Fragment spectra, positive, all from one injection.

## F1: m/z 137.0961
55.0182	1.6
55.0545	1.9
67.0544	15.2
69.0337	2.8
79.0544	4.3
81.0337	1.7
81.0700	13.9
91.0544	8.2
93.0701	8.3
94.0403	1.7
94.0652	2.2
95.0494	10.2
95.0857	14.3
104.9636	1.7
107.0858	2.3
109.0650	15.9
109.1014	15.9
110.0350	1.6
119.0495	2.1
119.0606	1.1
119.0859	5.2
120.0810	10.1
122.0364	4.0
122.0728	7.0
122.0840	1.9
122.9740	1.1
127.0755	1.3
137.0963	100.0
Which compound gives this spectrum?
Precursor ion composition C9H13O+; no structure assigned. tR 12.2 min.
Annotated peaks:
- 55.0182 C3H3O+ (C6H10 lost)
- 55.0545 C4H7+ (C5H6O lost)
- 67.0544 C5H7+ (C4H6O lost)
- 69.0337 C4H5O+ (C5H8 lost)
- 79.0544 C6H7+ (C3H6O lost)
- 81.0337 C5H5O+ (C4H8 lost)
- 81.0700 C6H9+ (C3H4O lost)
- 91.0544 C7H7+ (C2H6O lost)
- 93.0701 C7H9+ (C2H4O lost)
- 95.0494 C6H7O+ (C3H6 lost)
- 95.0857 C7H11+ (C2H2O lost)
- 107.0858 C8H11+ (CH2O lost)
- 109.0650 C7H9O+ (C2H4 lost)
- 109.1014 C8H13+ (CO lost)
- 119.0859 C9H11+ (H2O lost)
- 122.0728 C8H10O+•
- 137.0963 precursor

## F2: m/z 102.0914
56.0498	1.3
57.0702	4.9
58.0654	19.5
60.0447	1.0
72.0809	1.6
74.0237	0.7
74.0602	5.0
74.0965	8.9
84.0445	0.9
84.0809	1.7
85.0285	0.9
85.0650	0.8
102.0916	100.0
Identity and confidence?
The ion is C5H12NO+. tR 12.2 min.
Annotated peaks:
- 56.0498 C3H6N+ (C2H6O lost)
- 57.0702 C4H9+ (CH3NO lost)
- 58.0654 C3H8N+ (C2H4O lost)
- 60.0447 C2H6NO+ (C3H6 lost)
- 72.0809 C4H10N+ (CH2O lost)
- 74.0602 C3H8NO+ (C2H4 lost)
- 74.0965 C4H12N+ (CO lost)
- 84.0809 C5H10N+ (H2O lost)
- 85.0650 C5H9O+ (NH3 lost)
- 102.0916 precursor

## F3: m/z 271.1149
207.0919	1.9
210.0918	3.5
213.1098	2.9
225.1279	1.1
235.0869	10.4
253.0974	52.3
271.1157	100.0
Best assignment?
No annotation. tR 12.2 min.

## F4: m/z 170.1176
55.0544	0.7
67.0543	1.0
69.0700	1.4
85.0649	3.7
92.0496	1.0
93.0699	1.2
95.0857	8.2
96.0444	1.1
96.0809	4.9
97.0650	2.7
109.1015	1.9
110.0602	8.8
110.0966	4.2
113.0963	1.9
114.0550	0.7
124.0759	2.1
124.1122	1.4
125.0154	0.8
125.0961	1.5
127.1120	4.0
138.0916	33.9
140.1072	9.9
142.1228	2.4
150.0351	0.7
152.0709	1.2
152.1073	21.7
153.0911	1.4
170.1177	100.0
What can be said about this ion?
The ion is C9H16NO2+. tR 12.3 min.
Annotated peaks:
- 69.0700 C5H9+
- 85.0649 C5H9O+ (C4H7NO lost)
- 95.0857 C7H11+ (C2H5NO2 lost)
- 96.0809 C6H10N+ (C3H6O2 lost)
- 97.0650 C6H9O+ (C3H7NO lost)
- 109.1015 C8H13+ (CH3NO2 lost)
- 110.0602 C6H8NO+ (C3H8O lost)
- 110.0966 C7H12N+ (C2H4O2 lost)
- 113.0963 C7H13O+ (C2H3NO lost)
- 124.0759 C7H10NO+ (C2H6O lost)
- 124.1122 C8H14N+ (CH2O2 lost)
- 125.0961 C8H13O+ (CH3NO lost)
- 127.1120 C8H15O+ (HNCO lost)
- 138.0916 C8H12NO+ (CH4O lost)
- 140.1072 C8H14NO+ (CH2O lost)
- 142.1228 C8H16NO+ (CO lost)
- 152.1073 C9H14NO+ (H2O lost)
- 153.0911 C9H13O2+ (NH3 lost)
- 170.1177 precursor

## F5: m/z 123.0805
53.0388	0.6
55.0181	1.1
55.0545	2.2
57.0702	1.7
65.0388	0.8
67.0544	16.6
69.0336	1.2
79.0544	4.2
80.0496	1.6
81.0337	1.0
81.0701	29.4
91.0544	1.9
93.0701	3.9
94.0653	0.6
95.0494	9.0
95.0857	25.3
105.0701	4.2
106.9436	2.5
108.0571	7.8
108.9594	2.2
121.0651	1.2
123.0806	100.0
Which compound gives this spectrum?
Likely formula C8H10O ([M+H]+, ion C8H11O+). Class: Phenols. tR 12.3 min.
Possible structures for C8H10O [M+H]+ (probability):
- 3,4-Xylenol, Cc1ccc(O)cc1C, p=6%
- 2-Methylbenzyl alcohol, Cc1ccccc1CO, p=4%
- 2,4-dimethylphenol, Cc1ccc(O)c(C)c1, p=4%
- 4-Ethylphenol, CCc1ccc(O)cc1, p=4%
- 2,6-Xylenol, Cc1cccc(C)c1O, p=4%
- not listed, p=78%
Annotated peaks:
- 55.0545 C4H7+ (C4H4O lost)
- 57.0702 C4H9+ (C4H2O lost)
- 67.0544 C5H7+ (C3H4O lost)
- 79.0544 C6H7+ (C2H4O lost)
- 81.0701 C6H9+ (C2H2O lost)
- 91.0544 C7H7+ (CH4O lost)
- 93.0701 C7H9+ (CH2O lost)
- 95.0494 C6H7O+ (C2H4 lost)
- 95.0857 C7H11+ (CO lost)
- 105.0701 C8H9+ (H2O lost)
- 108.0571 C7H8O+•
- 123.0806 precursor

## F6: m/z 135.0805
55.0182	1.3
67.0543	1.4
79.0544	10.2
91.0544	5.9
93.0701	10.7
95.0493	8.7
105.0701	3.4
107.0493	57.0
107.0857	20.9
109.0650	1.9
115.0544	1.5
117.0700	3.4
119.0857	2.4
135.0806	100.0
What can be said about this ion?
The ion is C9H11O+. tR 12.3 min.
Annotated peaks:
- 79.0544 C6H7+ (C3H4O lost)
- 91.0544 C7H7+ (C2H4O lost)
- 93.0701 C7H9+ (C2H2O lost)
- 95.0493 C6H7O+ (C3H4 lost)
- 105.0701 C8H9+ (CH2O lost)
- 107.0493 C7H7O+ (C2H4 lost)
- 107.0857 C8H11+ (CO lost)
- 117.0700 C9H9+ (H2O lost)
- 135.0806 precursor

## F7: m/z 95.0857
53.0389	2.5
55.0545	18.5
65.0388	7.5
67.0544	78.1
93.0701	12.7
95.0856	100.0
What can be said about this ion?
The ion is C7H11+. tR 12.3 min.
Annotated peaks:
- 55.0545 C4H7+ (C3H4 lost)
- 65.0388 C5H5+ (C2H6 lost)
- 67.0544 C5H7+ (C2H4 lost)
- 95.0856 precursor

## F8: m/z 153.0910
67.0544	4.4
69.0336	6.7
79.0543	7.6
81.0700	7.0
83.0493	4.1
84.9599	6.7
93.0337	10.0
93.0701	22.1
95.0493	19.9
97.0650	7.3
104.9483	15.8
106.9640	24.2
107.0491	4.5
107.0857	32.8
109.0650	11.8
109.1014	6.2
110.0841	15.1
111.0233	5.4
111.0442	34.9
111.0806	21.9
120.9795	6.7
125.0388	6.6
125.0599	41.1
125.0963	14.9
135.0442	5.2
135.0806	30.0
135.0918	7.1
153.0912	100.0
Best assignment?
The ion is C9H13O2+. tR 12.3 min.
Annotated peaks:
- 67.0544 C5H7+ (C4H6O2 lost)
- 69.0336 C4H5O+ (C5H8O lost)
- 79.0543 C6H7+ (C3H6O2 lost)
- 81.0700 C6H9+ (C3H4O2 lost)
- 83.0493 C5H7O+ (C4H6O lost)
- 93.0337 C6H5O+ (C3H8O lost)
- 93.0701 C7H9+ (C2H4O2 lost)
- 95.0493 C6H7O+ (C3H6O lost)
- 97.0650 C6H9O+ (C3H4O lost)
- 107.0491 C7H7O+ (C2H6O lost)
- 107.0857 C8H11+ (CH2O2 lost)
- 109.0650 C7H9O+ (C2H4O lost)
- 109.1014 C8H13+ (CO2 lost)
- 111.0442 C6H7O2+ (C3H6 lost)
- 111.0806 C7H11O+ (C2H2O lost)
- 125.0599 C7H9O2+ (C2H4 lost)
- 125.0963 C8H13O+ (CO lost)
- 135.0806 C9H11O+ (H2O lost)
- 153.0912 precursor

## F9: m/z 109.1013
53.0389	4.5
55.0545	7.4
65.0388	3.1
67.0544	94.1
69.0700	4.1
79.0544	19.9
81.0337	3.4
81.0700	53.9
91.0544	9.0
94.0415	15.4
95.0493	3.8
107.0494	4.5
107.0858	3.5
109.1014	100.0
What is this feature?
The ion is C8H13+. tR 12.4 min.
Annotated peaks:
- 53.0389 C4H5+ (C4H8 lost)
- 55.0545 C4H7+ (C4H6 lost)
- 67.0544 C5H7+ (C3H6 lost)
- 69.0700 C5H9+ (C3H4 lost)
- 79.0544 C6H7+ (C2H6 lost)
- 81.0700 C6H9+ (C2H4 lost)
- 109.1014 precursor

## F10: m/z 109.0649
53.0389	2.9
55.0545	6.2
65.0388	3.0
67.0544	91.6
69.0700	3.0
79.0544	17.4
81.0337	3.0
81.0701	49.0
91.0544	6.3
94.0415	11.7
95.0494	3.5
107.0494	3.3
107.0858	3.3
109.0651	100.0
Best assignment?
The ion is C7H9O+. tR 12.4 min.
Annotated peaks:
- 55.0545 C4H7+ (C3H2O lost)
- 67.0544 C5H7+ (C2H2O lost)
- 79.0544 C6H7+ (CH2O lost)
- 81.0701 C6H9+ (CO lost)
- 91.0544 C7H7+ (H2O lost)
- 94.0415 C6H6O+•
- 109.0651 precursor

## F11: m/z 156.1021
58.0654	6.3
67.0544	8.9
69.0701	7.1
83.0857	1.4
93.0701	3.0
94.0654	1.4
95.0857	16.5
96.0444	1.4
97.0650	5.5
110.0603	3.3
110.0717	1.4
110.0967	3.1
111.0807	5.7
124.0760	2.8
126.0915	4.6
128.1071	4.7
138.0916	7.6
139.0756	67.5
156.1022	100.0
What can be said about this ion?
The ion is C8H14NO2+. tR 12.4 min.
Annotated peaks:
- 58.0654 C3H8N+ (C5H6O2 lost)
- 67.0544 C5H7+ (C3H7NO2 lost)
- 69.0701 C5H9+ (C3H5NO2 lost)
- 93.0701 C7H9+ (CH5NO2 lost)
- 95.0857 C7H11+ (CH3NO2 lost)
- 97.0650 C6H9O+ (C2H5NO lost)
- 110.0603 C6H8NO+ (C2H6O lost)
- 110.0967 C7H12N+ (CH2O2 lost)
- 111.0807 C7H11O+ (CH3NO lost)
- 124.0760 C7H10NO+ (CH4O lost)
- 126.0915 C7H12NO+ (CH2O lost)
- 128.1071 C7H14NO+ (CO lost)
- 138.0916 C8H12NO+ (H2O lost)
- 139.0756 C8H11O2+ (NH3 lost)
- 156.1022 precursor

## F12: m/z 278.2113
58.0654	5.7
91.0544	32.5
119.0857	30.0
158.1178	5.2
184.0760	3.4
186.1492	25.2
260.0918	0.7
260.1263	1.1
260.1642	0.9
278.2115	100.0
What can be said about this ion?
The ion is C17H28NO2+. tR 12.4 min.
Possible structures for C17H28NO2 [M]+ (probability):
- C[N+](C)(CCCCCCCC(=O)O)Cc1ccccc1 (in silico), p=17%
- not listed, p=83%
Annotated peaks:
- 58.0654 C3H8N+
- 91.0544 C7H7+
- 119.0857 C9H11+
- 158.1178 C8H16NO2+
- 186.1492 C10H20NO2+ (C7H8 lost)
- 278.2115 precursor

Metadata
MS platform: Q Exactive HF
Sample: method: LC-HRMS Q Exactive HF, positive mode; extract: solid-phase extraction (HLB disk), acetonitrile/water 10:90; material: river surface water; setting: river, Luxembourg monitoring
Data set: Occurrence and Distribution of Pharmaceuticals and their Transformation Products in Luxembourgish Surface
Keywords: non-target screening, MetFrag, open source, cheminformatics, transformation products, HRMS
